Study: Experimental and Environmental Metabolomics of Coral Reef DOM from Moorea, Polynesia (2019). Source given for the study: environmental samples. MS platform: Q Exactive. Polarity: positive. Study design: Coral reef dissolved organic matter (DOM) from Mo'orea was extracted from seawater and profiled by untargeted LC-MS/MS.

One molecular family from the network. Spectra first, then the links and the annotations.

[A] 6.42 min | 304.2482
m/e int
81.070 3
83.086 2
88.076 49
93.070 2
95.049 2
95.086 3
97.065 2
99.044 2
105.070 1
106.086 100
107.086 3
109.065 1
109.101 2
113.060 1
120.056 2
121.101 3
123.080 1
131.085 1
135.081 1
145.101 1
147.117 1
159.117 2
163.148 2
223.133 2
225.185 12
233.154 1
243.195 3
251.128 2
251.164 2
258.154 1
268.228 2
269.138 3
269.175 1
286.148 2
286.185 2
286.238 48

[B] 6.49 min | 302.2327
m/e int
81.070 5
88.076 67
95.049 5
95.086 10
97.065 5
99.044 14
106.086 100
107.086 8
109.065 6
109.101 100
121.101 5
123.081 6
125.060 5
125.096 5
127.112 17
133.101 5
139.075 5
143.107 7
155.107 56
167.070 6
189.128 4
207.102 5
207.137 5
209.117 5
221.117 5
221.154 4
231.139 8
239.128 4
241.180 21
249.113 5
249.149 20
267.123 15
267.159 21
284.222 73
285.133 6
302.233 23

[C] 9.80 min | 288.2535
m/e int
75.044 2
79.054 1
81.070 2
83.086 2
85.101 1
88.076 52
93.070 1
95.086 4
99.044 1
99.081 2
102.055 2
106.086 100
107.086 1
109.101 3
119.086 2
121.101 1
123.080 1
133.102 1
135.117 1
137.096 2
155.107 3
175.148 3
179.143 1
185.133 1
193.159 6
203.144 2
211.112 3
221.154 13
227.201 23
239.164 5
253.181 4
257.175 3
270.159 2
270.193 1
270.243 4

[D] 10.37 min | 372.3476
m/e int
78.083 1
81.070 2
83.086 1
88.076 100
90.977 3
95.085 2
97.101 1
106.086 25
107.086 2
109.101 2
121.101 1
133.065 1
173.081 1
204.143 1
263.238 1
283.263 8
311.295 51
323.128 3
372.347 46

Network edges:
A - C: 15.995 (+O)
D - C: 84.094 (+C6H12)
A - B: 2.016 (+H2)

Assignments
C: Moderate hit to Lauryl diethanolamide, CCCCCCCCCCCC(=O)N(CCO)CCO; C16H33NO3 as [M+H]+. The formula is firmer than the structure. The spectrum does not place double bonds or branches.
A: Peaks explained: 106.086 C4H12NO2+, 88.076 C4H10NO+. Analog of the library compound (O=C(CCCCCCCCCO)N(CCO)CCO); mass difference +28.0313, +C2H4. 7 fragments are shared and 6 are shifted. So [M+H]+ of C16H33NO4. The formula is firmer than the structure.
D: C22H46NO3+; most likely C22H45NO3 as [M+H]+. No structure assigned.
B: The ion is C16H32NO4+.
